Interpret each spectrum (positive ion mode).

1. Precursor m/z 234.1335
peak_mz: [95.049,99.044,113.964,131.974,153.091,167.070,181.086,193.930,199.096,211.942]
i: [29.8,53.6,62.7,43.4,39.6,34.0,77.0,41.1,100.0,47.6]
assignment: ["C6H7O+ (loss of C4H13NO4)","C5H7O2+ (loss of C5H13NO3)",null,null,"C9H13O2+ (loss of CH7NO3)","C9H11O3+ (loss of CH9NO2)","C10H13O3+ (loss of 2 H2O + NH3)",null,"C10H15O4+ (loss of H2O + NH3)",null]
Call: The ion is C10H20NO5+. Estimated probability 0.99. RT 37 s.

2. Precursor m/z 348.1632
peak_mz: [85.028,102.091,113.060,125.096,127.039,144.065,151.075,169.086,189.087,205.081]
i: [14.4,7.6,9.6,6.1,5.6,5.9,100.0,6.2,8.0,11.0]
assignment: ["C4H5O2+",null,"C6H9O2+","C8H13O+","C6H7O3+",null,"C9H11O2+ (loss of C6H15NO6)","C9H13O3+ (loss of C6H13NO5)",null,null]
Call: Likely formula C15H22O8 ([M+NH4]+, ion C15H26NO8+). Estimated probability 0.95. RT 52 s.

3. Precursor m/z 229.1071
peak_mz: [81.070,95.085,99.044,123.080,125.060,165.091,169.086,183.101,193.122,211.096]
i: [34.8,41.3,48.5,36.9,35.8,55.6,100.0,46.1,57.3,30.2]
assignment: ["C6H9+ (loss of C5H8O5)","C7H11+ (loss of C4H6O5)","C5H7O2+ (loss of C6H10O3)","C8H11O+ (loss of C3H6O4)","C7H9O2+ (loss of C4H8O3)","C10H13O2+ (loss of CH2O2 + H2O)","C9H13O3+ (loss of C2H4O2)","C10H15O3+ (loss of CH2O2)",null,"C11H15O4+ (loss of H2O)"]
Call: The ion is C11H17O5+. Estimated probability 1.00. RT 157 s.

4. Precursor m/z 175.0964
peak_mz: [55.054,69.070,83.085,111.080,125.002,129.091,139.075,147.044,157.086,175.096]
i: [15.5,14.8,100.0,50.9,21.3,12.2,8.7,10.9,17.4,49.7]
assignment: ["C4H7+ (loss of C4H8O4)","C5H9+ (loss of C3H6O4)","C6H11+ (loss of C2H4O4)","C7H11O+ (loss of CH2O2 + H2O)",null,"C7H13O2+ (loss of CH2O2)","C8H11O2+ (loss of 2 H2O)",null,"C8H13O3+ (loss of H2O)","C8H15O4+ (precursor)"]
Call: [M+H]+ of C8H14O4. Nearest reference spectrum Suberic acid, O=C(O)CCCCCCC(=O)O; the fit is partial, so an isomer is as likely. Shorthand FA 8:1;O2. (Lipids and lipid-like molecules / Fatty Acyls). RT 174 s.

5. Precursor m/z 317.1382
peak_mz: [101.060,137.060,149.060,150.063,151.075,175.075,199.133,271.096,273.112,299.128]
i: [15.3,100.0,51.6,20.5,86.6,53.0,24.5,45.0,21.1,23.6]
assignment: ["C5H9O2+","C8H9O2+ (loss of C10H12O3)","C9H9O2+ (loss of C9H12O3)",null,"C9H11O2+ (loss of C9H10O3)","C11H11O2+ (loss of C7H10O3)",null,"C16H15O4+ (loss of C2H6O)","C16H17O4+ (loss of C2H4O)","C18H19O4+ (loss of H2O)"]
Call: Best ion formula, uncertain: C18H21O5+. Estimated probability 0.82. RT 177 s.

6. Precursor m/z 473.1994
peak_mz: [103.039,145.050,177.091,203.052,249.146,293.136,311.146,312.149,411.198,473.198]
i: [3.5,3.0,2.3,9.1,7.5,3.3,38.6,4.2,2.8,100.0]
assignment: ["C4H7O3+","C6H9O4+","C11H13O2+","C6H12NaO6+","C13H22NaO3+","C14H22NaO5+ (loss of C6H12O6)","C14H24NaO6+ (loss of C6H10O5)",null,"C19H32NaO8+ (loss of CH2O3)","C20H34NaO11+ (precursor)"]
Call: Likely formula C20H34O11 ([M+Na]+, ion C20H34NaO11+). Estimated probability 0.95. RT 196 s.
Possible structures for C20H34O11 [M+Na]+ (probability): CC(CC=CCC(C)C(CC(=O)O)OC1OC(CO)C(O)C(O)C1O)C(O)CC(=O)O (10%); none of these (90%)

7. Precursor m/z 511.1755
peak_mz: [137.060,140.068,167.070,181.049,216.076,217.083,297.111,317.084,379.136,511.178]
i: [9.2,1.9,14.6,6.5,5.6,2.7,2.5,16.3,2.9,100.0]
assignment: ["C8H9O2+",null,"C9H11O3+","C9H9O4+","C11H13NaO3+•","C11H14NaO3+",null,"C11H18NaO9+ (loss of C11H14O3)","C17H24NaO8+ (loss of C5H8O4)","C22H32NaO12+ (precursor)"]
Call: Likely formula C22H32O12 ([M+Na]+, ion C22H32NaO12+). Class: Organooxygen compounds. Estimated probability 0.90. RT 206 s.
Possible structures for C22H32O12 [M+Na]+ (probability): C=CCc1cc(OC)c(OC2OC(COC3OCC(O)(CO)C3O)C(O)C(O)C2O)c(OC)c1 (in silico) (6%); CC=Cc1cc(OC)c(OC2OC(COC3OCC(O)C(O)C3O)C(O)C(O)C2O)c(OC)c1 (4%); none of these (90%)

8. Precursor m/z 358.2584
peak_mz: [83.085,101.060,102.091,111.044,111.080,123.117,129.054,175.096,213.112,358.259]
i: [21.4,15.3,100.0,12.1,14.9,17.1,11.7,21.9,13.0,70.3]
assignment: ["C6H11+","C5H9O2+","C5H12NO+","C6H7O2+","C7H11O+","C9H15+","C6H9O3+","C8H15O4+ (loss of C11H21NO)","C11H17O4+ (loss of C8H19NO)","C19H36NO5+ (precursor)"]
Call: Best ion formula, uncertain: C19H36NO5+. Estimated probability 0.81. RT 231 s.

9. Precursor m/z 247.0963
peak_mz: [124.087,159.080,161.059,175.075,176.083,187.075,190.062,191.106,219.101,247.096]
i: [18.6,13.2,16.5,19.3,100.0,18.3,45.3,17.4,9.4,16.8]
assignment: [null,"C11H11O+ (loss of C3H4O3)","C10H9O2+ (loss of C4H6O2)","C11H11O2+ (loss of C3H4O2)","C11H12O2+•","C12H11O2+ (loss of C2H4O2)","C11H10O3+•","C12H15O2+ (loss of C2O2)","C13H15O3+ (loss of CO)","C14H15O4+ (precursor)"]
Call: The ion is C14H15O4+. Estimated probability 0.99. RT 232 s.

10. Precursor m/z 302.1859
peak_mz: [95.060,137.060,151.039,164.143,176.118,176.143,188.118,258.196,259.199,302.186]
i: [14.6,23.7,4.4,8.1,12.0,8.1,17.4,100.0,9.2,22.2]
assignment: ["C5H7N2+","C8H9O2+ (loss of C9H15N3)",null,"C11H18N+ (loss of C6H6N2O2)","C10H14N3+ (loss of C7H10O2)","C12H18N+ (loss of C5H6N2O2)","C11H14N3+ (loss of C6H10O2)","C16H24N3+ (loss of CO2)",null,"C17H24N3O2+ (precursor)"]
Call: Best formula C17H23N3O2 as [M+H]+; not identified further. RT 241 s.

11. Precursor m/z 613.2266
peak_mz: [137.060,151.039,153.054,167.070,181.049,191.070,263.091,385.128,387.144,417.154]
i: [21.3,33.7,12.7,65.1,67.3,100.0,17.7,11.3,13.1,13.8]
assignment: ["C8H9O2+","C8H7O3+","C8H9O3+","C9H11O3+","C9H9O4+","C11H11O3+","C14H15O5+","C21H21O7+","C21H23O7+","C22H25O8+ (loss of C10H12O4)"]
Call: Likely formula C32H36O12 ([M+H]+, ion C32H37O12+). Class: Furanoid lignans. Estimated probability 0.92. RT 271 s.

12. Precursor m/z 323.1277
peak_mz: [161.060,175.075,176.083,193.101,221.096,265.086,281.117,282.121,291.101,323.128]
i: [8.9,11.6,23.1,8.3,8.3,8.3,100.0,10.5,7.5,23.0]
assignment: ["C10H9O2+ (loss of C10H10O2)","C11H11O2+ (loss of C9H8O2)","C11H12O2+•","C15H13+ (loss of C5H6O4)","C16H13O+ (loss of C4H6O3)","C17H13O3+ (loss of C3H6O)","C18H17O3+ (loss of C2H2O)",null,"C19H15O3+ (loss of CH4O)","C20H19O4+ (precursor)"]
Call: The ion is C20H19O4+. Estimated probability 0.99. RT 282 s.

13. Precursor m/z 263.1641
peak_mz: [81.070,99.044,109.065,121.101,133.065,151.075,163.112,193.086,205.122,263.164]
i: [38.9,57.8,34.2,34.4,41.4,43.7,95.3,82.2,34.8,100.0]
assignment: ["C6H9+ (loss of C10H14O3)","C5H7O2+ (loss of C11H16O)","C7H9O+ (loss of C9H14O2)","C9H13+ (loss of C7H10O3)","C9H9O+ (loss of C7H14O2)","C9H11O2+ (loss of C7H12O)","C11H15O+ (loss of C5H8O2)","C11H13O3+ (loss of C5H10)","C13H17O2+ (loss of C3H6O)","C16H23O3+ (precursor)"]
Call: Likely formula C16H22O3 ([M+H]+, ion C16H23O3+). Estimated probability 0.91. RT 305 s.

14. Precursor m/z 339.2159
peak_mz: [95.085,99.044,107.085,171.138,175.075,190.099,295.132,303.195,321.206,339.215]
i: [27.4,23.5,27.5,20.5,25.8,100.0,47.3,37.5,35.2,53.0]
assignment: ["C7H11+","C5H7O2+","C8H11+","C10H19O2+ (loss of C9H12O3)","C11H11O2+ (loss of C8H20O3)","C12H14O2+•",null,"C19H27O3+ (loss of 2 H2O)","C19H29O4+ (loss of H2O)","C19H31O5+ (precursor)"]
Call: The ion is C19H31O5+. Estimated probability 1.00. RT 309 s.

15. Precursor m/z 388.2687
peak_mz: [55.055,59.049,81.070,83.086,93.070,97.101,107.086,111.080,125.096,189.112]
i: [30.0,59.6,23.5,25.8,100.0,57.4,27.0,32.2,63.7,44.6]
assignment: ["C4H7+","C3H7O+","C6H9+","C6H11+","C7H9+","C7H13+","C8H11+","C7H11O+","C8H13O+","C9H17O4+ (loss of C11H21NO2)"]
Call: Likely formula C20H34O6 ([M+NH4]+, ion C20H38NO6+). Estimated probability 0.81. RT 343 s.

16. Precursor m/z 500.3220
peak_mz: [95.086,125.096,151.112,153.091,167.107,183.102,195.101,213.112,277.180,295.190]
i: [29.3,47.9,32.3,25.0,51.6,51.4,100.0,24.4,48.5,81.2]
assignment: ["C7H11+","C8H13O+","C10H15O+","C9H13O2+","C10H15O2+","C10H15O3+","C11H15O3+","C11H17O4+","C17H25O3+","C17H27O4+"]
Call: Likely formula C26H42O8 ([M+NH4]+, ion C26H46NO8+). Estimated probability 0.94. RT 343 s.

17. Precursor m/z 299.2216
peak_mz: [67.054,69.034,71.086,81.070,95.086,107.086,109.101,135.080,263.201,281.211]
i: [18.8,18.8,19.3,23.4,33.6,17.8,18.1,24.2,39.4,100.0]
assignment: ["C5H7+","C4H5O+","C5H11+","C6H9+","C7H11+","C8H11+ (loss of C9H20O4)","C8H13+ (loss of C9H18O4)","C9H11O+ (loss of C8H20O3)","C17H27O2+ (loss of 2 H2O)","C17H29O3+ (loss of H2O)"]
Call: Likely formula C17H30O4 ([M+H]+, ion C17H31O4+). Estimated probability 0.83. RT 352 s.

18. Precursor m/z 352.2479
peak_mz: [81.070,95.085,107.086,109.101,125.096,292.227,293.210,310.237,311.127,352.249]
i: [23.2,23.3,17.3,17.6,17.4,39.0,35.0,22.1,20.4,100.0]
assignment: ["C6H9+","C7H11+","C8H11+","C8H13+","C8H13O+","C18H30NO2+ (loss of C2H4O2)","C18H29O3+ (loss of C2H5NO)","C18H32NO3+ (loss of C2H2O)",null,"C20H34NO4+ (precursor)"]
Call: The ion is C20H34NO4+. Estimated probability 1.00. RT 377 s.

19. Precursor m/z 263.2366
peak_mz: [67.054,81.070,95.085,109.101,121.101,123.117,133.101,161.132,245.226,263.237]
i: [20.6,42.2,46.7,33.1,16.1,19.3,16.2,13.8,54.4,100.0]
assignment: ["C5H7+ (loss of C13H24O)","C6H9+ (loss of C12H22O)","C7H11+ (loss of C11H20O)","C8H13+ (loss of C10H18O)","C9H13+ (loss of C9H18O)","C9H15+ (loss of C9H16O)","C10H13+ (loss of C8H18O)","C12H17+ (loss of C6H14O)","C18H29+ (loss of H2O)","C18H31O+ (precursor)"]
Call: The ion is C18H31O+. Class: Fatty Acyls. Estimated probability 1.00. RT 403 s.

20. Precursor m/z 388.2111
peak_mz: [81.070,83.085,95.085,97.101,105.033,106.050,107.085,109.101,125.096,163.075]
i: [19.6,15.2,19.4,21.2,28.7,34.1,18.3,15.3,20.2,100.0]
assignment: ["C6H9+","C6H11+","C7H11+","C7H13+","C7H5O+",null,"C8H11+","C8H13+","C8H13O+","C10H11O2+"]
Call: The ion is C22H30NO5+. Estimated probability 0.98. RT 404 s.

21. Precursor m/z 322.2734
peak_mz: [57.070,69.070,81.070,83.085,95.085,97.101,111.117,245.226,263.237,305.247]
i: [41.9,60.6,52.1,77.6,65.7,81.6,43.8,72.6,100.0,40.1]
assignment: ["C4H9+","C5H9+","C6H9+","C6H11+","C7H11+","C7H13+","C8H15+","C18H29+ (loss of C2H7NO2)","C18H31O+ (loss of C2H5NO)","C20H33O2+ (loss of NH3)"]
Call: The ion is C20H36NO2+. Estimated probability 0.97. RT 404 s.

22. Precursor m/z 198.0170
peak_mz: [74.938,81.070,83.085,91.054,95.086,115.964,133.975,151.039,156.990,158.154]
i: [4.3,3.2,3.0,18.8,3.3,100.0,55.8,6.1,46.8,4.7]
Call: Not annotated. RT 462 s.

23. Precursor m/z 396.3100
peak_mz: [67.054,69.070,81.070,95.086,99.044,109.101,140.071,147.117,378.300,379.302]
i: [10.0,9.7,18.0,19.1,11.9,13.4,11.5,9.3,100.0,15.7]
assignment: ["C5H7+","C5H9+","C6H9+","C7H11+","C5H7O2+","C8H13+","C7H10NO2+","C11H15+","C23H40NO3+ (loss of H2O)",null]
Call: The ion is C23H42NO4+. Estimated probability 0.97. RT 479 s.

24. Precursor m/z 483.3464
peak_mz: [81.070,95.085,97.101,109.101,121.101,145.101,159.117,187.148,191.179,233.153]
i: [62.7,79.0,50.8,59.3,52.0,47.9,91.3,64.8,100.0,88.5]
assignment: ["C6H9+","C7H11+","C7H13+","C8H13+","C9H13+","C11H13+","C12H15+","C14H19+","C14H23+","C15H21O2+"]
Call: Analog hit: Ursolic acid | CC1CCC2(C(=O)O)CCC3(C)C(=CCC4C5(C)CCC(O)C(C)(C)C5CCC43C)C2C1C | [M+H-H2O]+ | delta +43.9898 | +CO2. That gives C31H47O4+. The formula is firmer than the structure. RT 488 s.

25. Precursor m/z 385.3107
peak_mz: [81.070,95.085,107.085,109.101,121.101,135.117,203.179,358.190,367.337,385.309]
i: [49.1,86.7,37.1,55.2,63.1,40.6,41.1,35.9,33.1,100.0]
assignment: ["C6H9+","C7H11+","C8H11+","C8H13+","C9H13+","C10H15+","C15H23+ (loss of C11H18O2)",null,null,"C26H41O2+ (precursor)"]
Call: The ion is C26H41O2+. Class: Steroids and steroid derivatives. Estimated probability 1.00. RT 489 s.

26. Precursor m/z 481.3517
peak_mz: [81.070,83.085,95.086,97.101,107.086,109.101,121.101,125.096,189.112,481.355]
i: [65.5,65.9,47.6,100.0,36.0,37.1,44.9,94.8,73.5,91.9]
assignment: ["C6H9+","C6H11+","C7H11+","C7H13+","C8H11+","C8H13+","C9H13+","C8H13O+","C9H17O4+","C28H49O6+ (precursor)"]
Call: Best ion formula, uncertain: C28H49O6+. Estimated probability 0.81. RT 492 s.

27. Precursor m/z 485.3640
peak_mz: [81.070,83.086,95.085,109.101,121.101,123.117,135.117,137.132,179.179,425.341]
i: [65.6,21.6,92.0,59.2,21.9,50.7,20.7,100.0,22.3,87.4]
assignment: ["C6H9+","C6H11+","C7H11+","C8H13+","C9H13+","C9H15+","C10H15+","C10H17+",null,"C29H45O2+ (loss of C2H4O2)"]
Call: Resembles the [M+H-H2O]+ spectrum of Katonic acid methyl ester (COC(=O)C1(C)CCC2(C)CCC3(C)C(=CCC4C5(C)CCC(O)C(C)(C)C5CCC43C)C2C1, m/z 453.3727); the precursor differs by +O2. That gives C31H49O4+. Treat the relationship as a lead only. RT 504 s.

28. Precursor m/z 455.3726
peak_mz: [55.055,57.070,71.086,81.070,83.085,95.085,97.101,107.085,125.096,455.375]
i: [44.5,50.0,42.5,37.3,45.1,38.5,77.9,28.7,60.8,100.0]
assignment: ["C4H7+","C4H9+","C5H11+","C6H9+","C6H11+","C7H11+","C7H13+","C8H11+","C8H13O+","C27H51O5+ (precursor)"]
Call: Best ion formula, uncertain: C27H51O5+. Class: Glycerolipids. Estimated probability 0.88. RT 518 s.

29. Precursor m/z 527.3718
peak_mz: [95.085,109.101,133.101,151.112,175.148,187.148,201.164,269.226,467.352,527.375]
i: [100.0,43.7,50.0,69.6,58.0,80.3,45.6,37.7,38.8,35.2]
assignment: ["C7H11+","C8H13+","C10H13+","C10H15O+","C13H19+","C14H19+","C15H21+",null,"C31H47O3+ (loss of C2H4O2)","C33H51O5+ (precursor)"]
Call: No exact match. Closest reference: 2a-Acetoxy-3,22-stictandione, CC(=O)OC1CC2(C)C(CCC3(C)C2CCC2C4(C)CCC(C)(C)C(=O)C4CCC23C)C(C)(C)C1=O ([M+H]+ 499.3782), shifted by +27.9949 (+CO). Ion C33H51O5+, neutral C33H50O5. Treat the relationship as a lead only. RT 524 s.

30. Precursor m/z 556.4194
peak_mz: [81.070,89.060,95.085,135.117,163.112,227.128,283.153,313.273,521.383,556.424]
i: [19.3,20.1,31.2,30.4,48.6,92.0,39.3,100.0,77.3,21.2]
assignment: ["C6H9+",null,"C7H11+","C10H15+","C11H15O+","C12H19O4+","C15H23O5+","C19H37O3+","C31H53O6+ (loss of H2O + NH3)","C31H58NO7+ (precursor)"]
Call: Likely formula C31H54O7 ([M+NH4]+, ion C31H58NO7+). Class: Glycerolipids. Estimated probability 0.99. RT 538 s.

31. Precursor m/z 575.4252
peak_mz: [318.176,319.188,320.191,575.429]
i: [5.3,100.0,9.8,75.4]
assignment: [null,"C17H28NaO4+",null,"C33H60NaO6+ (precursor)"]
Call: Likely formula C33H60O6 ([M+Na]+, ion C33H60NaO6+). Estimated probability 0.97. RT 584 s.

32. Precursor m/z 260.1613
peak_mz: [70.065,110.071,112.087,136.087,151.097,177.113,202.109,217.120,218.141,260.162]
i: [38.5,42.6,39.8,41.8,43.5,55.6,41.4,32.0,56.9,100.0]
assignment: ["C4H8N+ (loss of C8H10N6)","C5H8N3+ (loss of C7H10N4)","C5H10N3+ (loss of C7H8N4)","C7H10N3+ (loss of C5H8N4)","C7H11N4+ (loss of C5H7N3)",null,"C10H12N5+ (loss of C2H6N2)","C10H13N6+ (loss of C2H5N)","C11H16N5+ (loss of CH2N2)","C12H18N7+ (precursor)"]
Call: The ion is C12H18N7+. This ion alone may not settle the call. Estimated probability 0.95. RT 636 s.

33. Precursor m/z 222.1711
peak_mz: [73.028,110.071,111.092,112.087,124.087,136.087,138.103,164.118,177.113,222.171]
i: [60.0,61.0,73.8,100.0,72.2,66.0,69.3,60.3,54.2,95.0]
assignment: [null,"C5H8N3+ (loss of C6H12N2)","C6H11N2+ (loss of C5H9N3)","C5H10N3+ (loss of C6H10N2)","C6H10N3+ (loss of C5H10N2)","C7H10N3+ (loss of C4H10N2)","C7H12N3+ (loss of C4H8N2)","C9H14N3+ (loss of C2H6N2)",null,"C11H20N5+ (precursor)"]
Call: Likely formula C11H19N5 ([M+H]+, ion C11H20N5+). Estimated probability 0.74. RT 696 s.

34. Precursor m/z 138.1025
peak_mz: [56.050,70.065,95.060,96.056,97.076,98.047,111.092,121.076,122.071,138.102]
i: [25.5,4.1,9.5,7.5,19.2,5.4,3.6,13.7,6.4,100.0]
assignment: ["C3H6N+ (loss of C4H6N2)","C4H8N+ (loss of C3H4N2)","C5H7N2+ (loss of C2H5N)","C4H6N3+ (loss of C3H6)","C5H9N2+ (loss of C2H3N)",null,"C6H11N2+ (loss of HCN)","C7H9N2+ (loss of NH3)","C6H8N3+ (loss of CH4)","C7H12N3+ (precursor)"]
Call: The ion is C7H12N3+. Estimated probability 1.00. RT 704 s.

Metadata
Source given for the study: built environment
MS platform: Q Exactive
Setting: teaching building
Surface location: elevator_DoorClose
Extract: 50% ethanol
Material: metal surface swab
Method: C18 positive ESI Q Exactive Plus
Title: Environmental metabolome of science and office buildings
